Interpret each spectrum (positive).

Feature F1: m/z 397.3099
'81.0697','39' = C6H9+
'93.0697','8' = C7H9+
'95.0855','28' = C7H11+
'97.1007','14' = C7H13+
'105.0694','20' = C8H9+
'109.1005','16' = C8H13+
'117.0691','14' = C9H9+
'119.0842','16' = C9H11+
'123.1163','10' = C9H15+
'131.0849','14' = C10H11+
'133.1006','11' = C10H13+
'143.1053','9' = C8H15O2+
'145.1002','32' = C11H13+
'147.1165','30' = C11H15+
'157.1014','9' = C12H13+
'159.1157','57' = C12H15+
'161.1318','15' = C12H17+
'173.1310','15' = C13H17+
'175.1470','8' = C13H19+
'185.1318','15' = C14H17+
'187.1464','9' = C14H19+
'199.1464','15' = C15H19+
'213.1618','11' = C16H21+
'219.1770','8'
'237.1796','8'
'251.1977','9'
'255.2082','13' = C19H27+
'397.3086','100' = C27H41O2+ (precursor)
Identity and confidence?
Ion formula C27H41O2+; adduct and structure open. Likely class: Steroids and steroid derivatives. (p = 1.00).
Chance of each structure: 3beta,7alpha-Dihydroxy-5-cholestenoate, CC(CCCC(C)C1CCC2C3C(O)C=C4CC(O)CCC4(C)C3CCC12C)C(=O)O as [M+H-2H2O]+ (0.22); CC(CCCC(C)C1CCC2C3C=CC4=CC(O)CCC4(C)C3CCC12C)C(=O)O as [M+H-H2O]+ (0.04); 3beta,4beta-dihydroxycholest-5-en-26-oate, CC(CCCC(C)C1CCC2C3CC=C4C(O)C(O)CCC4(C)C3CCC12C)C(=O)O as [M+H-2H2O]+ (0.04); none of these (0.70)

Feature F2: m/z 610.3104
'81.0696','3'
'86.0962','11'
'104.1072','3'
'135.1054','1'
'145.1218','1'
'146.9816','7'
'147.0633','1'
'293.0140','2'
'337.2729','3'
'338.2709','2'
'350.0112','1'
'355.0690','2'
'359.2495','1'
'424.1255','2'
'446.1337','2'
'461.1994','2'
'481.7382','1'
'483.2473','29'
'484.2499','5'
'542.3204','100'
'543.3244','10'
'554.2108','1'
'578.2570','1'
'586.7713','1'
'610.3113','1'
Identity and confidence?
No annotation.

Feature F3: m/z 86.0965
'42.0345','4'
'43.0424','19'
'44.0493','2'
'56.0499','100' = C3H6N+ (loss of C2H6)
'57.9342','3'
'58.0658','3'
'59.0749','2'
'68.0494','2'
'70.0664','9'
'71.0735','51'
'86.0967','6' = C5H12N+ (precursor)
What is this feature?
Ion formula C5H12N+; adduct and structure open. (p = 1.00).

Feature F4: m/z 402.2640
'70.0728','1'
'100.1126','1'
'109.1002','1'
'118.0630','1'
'158.0949','8' = C11H12N+
'159.1025','11' = C8H15O3+
'172.1118','3' = C12H14N+
'173.1160','1'
'200.1428','1'
'245.1418','1'
'253.9537','1'
'270.1850','4' = C18H24NO+
'287.1434','1'
'287.1858','22' = C18H25NO2+•
'288.1931','5' = C18H26NO2+
'300.1928','4' = C19H26NO2+
'310.1749','1'
'314.2281','1'
'328.1881','1'
'346.1994','2'
'356.2565','61' = C23H34NO2+ (loss of CH2O2)
'357.2633','3'
'358.2029','1'
'384.2533','4' = C24H34NO3+ (loss of H2O)
'402.2620','100' = C24H36NO4+ (precursor)
Which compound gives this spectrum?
C24H36NO4+; most likely C24H35NO4 as [M+H]+. No structure assigned. Likely class: Carboxylic acids and derivatives. (p = 0.97).

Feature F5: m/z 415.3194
'67.0543','12' = C5H7+
'81.0687','6' = C6H9+
'93.0692','7' = C7H9+
'95.0846','6' = C7H11+
'107.0851','9' = C8H11+
'109.1014','15' = C8H13+
'119.0847','6' = C9H11+
'121.0994','10'
'133.1017','8' = C10H13+
'135.1147','6'
'143.1073','9' = C8H15O2+
'145.0992','8'
'147.1159','19' = C11H15+
'159.1164','36' = C12H15+
'161.1311','22' = C12H17+
'187.1458','6'
'189.1637','6' = C14H21+
'203.1056','7' = C13H15O2+
'209.1506','6'
'213.1606','21'
'227.1745','7'
'235.1652','11'
'237.1795','6'
'255.2080','10'
'355.2578','7'
'379.2919','7'
'397.3085','100' = C27H41O2+ (loss of H2O)
'398.3134','11'
What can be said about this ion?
Ion formula C27H43O3+; adduct and structure open. Likely class: Steroids and steroid derivatives. (p = 1.00).

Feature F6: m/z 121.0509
'43.0294','4'
'52.0182','8' = C3H2N+ (loss of C2H3N3)
'60.9854','1'
'64.9774','1'
'65.0402','1'
'67.0294','15' = C3H3N2+ (loss of C2H2N2)
'67.0530','1'
'69.0455','1'
'72.9861','1'
'77.0128','2' = C4HN2+ (loss of CH4N2)
'77.0379','4'
'79.0548','4'
'91.0550','2'
'93.0707','1'
'94.0399','33' = C4H4N3+ (loss of HCN)
'121.0505','100' = C5H5N4+ (precursor)
Identity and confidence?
Tentative: Purine (C5H4N4, [M+H]+), c1ncc2nc[nH]c2n1, or a close isomer. (Organoheterocyclic compounds > Imidazopyrimidines). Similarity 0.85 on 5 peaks.

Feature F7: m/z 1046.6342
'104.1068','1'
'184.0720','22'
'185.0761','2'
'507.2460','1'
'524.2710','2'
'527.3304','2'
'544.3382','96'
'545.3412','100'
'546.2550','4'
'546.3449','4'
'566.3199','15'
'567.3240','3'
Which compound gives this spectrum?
Unassigned.

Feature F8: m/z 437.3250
'67.0555','17'
'69.0701','34' = C5H9+
'71.0861','19' = C5H11+
'81.0705','16' = C6H9+
'83.0859','81' = C6H11+
'95.0858','37' = C7H11+
'109.1008','27' = C8H13+
'111.0802','29' = C7H11O+
'121.1002','17' = C9H13+
'125.0600','42' = C7H9O2+
'133.1013','25' = C10H13+
'139.0748','23' = C8H11O2+
'151.1105','35' = C10H15O+
'157.0857','67' = C8H13O3+
'245.2254','29' = C18H29+
'251.1989','49' = C16H27O2+
'261.2199','39' = C18H29O+
'263.2361','62' = C18H31O+
'277.2501','26' = C19H33O+
'285.2198','16'
'289.2150','50' = C19H29O2+
'347.2720','15' = C26H35+ (loss of H10O5)
'355.3008','32' = C25H39O+ (loss of CH6O4)
'373.3095','49' = C25H41O2+ (loss of CH2O2 + H2O)
'383.2930','73' = C26H39O2+ (loss of 3 H2O)
'401.3044','100' = C26H41O3+ (loss of 2 H2O)
'419.3149','27' = C26H43O4+ (loss of H2O)
'437.3230','72' = C26H45O5+ (precursor)
Annotation?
Best ion formula, uncertain: C26H45O5+. (p = 0.69).

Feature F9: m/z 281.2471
'43.0189','8' = C2H3O+
'43.0548','100' = C3H7+
'55.0544','40' = C4H7+
'57.0335','11' = C3H5O+
'57.0699','39' = C4H9+
'67.0543','15' = C5H7+
'69.0702','42' = C5H9+
'71.0495','10' = C4H7O+
'71.0858','61' = C5H11+
'79.0539','5' = C6H7+
'81.0696','47' = C6H9+
'83.0857','40' = C6H11+
'85.0651','7' = C5H9O+
'85.1017','10' = C6H13+
'93.0688','8' = C7H9+
'95.0853','52' = C7H11+
'97.0652','5' = C6H9O+
'97.1016','20' = C7H13+
'99.0802','14' = C6H11O+
'105.0671','5'
'109.1012','20' = C8H13+
'119.0839','7'
'123.1166','9' = C9H15+
'133.1007','5' = C10H13+
'135.1166','4' = C10H15+
'137.1302','8'
'147.1168','5' = C11H15+
'163.1475','5' = C12H19+
Annotation?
Ion formula C18H33O2+; adduct and structure open. Likely class: Fatty Acyls. (p = 1.00).

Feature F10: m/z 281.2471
'41.0394','10' = C3H5+
'43.0183','7' = C2H3O+
'43.0549','100' = C3H7+
'55.0549','46' = C4H7+
'57.0344','6' = C3H5O+
'57.0706','42' = C4H9+
'67.0546','26' = C5H7+
'69.0699','51' = C5H9+
'71.0496','16' = C4H7O+
'71.0857','57' = C5H11+
'79.0551','6' = C6H7+
'81.0698','47' = C6H9+
'83.0855','41' = C6H11+
'85.0656','13' = C5H9O+
'85.1009','14' = C6H13+
'93.0718','10'
'95.0859','46' = C7H11+
'97.1016','17' = C7H13+
'99.0804','19' = C6H11O+
'105.0694','6' = C8H9+
'107.0846','9' = C8H11+
'109.1010','32' = C8H13+
'119.0856','5' = C9H11+
'123.1151','5'
'127.1110','7' = C8H15O+
'133.1005','12' = C10H13+
'135.1167','6' = C10H15+
'147.1174','6' = C11H15+
What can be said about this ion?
Ion formula C18H33O2+; adduct and structure open. Likely class: Fatty Acyls. (p = 1.00).

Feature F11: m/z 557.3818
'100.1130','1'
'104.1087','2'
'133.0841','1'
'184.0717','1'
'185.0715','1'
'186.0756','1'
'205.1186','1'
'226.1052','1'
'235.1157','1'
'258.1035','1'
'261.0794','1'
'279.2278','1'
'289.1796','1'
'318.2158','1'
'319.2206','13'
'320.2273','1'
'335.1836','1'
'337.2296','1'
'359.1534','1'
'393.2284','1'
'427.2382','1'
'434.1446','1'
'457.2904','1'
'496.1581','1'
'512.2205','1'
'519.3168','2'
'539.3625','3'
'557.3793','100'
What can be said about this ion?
No annotation.

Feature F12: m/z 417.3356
'69.0711','17'
'81.0698','9' = C6H9+
'83.0501','12'
'95.0861','22' = C7H11+
'97.0648','100' = C6H9O+
'109.0644','16' = C7H9O+
'109.1015','10'
'119.0847','8' = C9H11+
'121.0660','8'
'125.0591','8' = C7H9O2+
'133.1015','11' = C10H13+
'135.1171','8' = C10H15+
'137.1314','9'
'159.1162','14' = C12H15+
'175.1105','9' = C12H15O+
'177.1269','62' = C12H17O+
'178.1294','8'
'191.1762','9'
'223.2043','14' = C15H27O+
'243.1746','8'
'257.1874','9' = C18H25O+
'269.1892','8'
'271.2029','21'
'297.2197','14'
'381.3142','55' = C27H41O+ (loss of 2 H2O)
'399.3236','98' = C27H43O2+ (loss of H2O)
'400.3305','12'
'417.3347','58' = C27H45O3+ (precursor)
Best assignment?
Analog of 7alpha-Hydroxy-4-cholesten-3-one (CC(C)CCCC(C)C1CCC2C3C(O)C=C4CC(=O)CCC4(C)C3CCC12C); mass difference +15.9949, +O. (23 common, 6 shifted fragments) Likely C27H44O3, observed as [M+H]+. The formula is firmer than the structure.

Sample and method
Species: Homo sapiens
MS platform: 6545 Q-TOF LC/MS
Title: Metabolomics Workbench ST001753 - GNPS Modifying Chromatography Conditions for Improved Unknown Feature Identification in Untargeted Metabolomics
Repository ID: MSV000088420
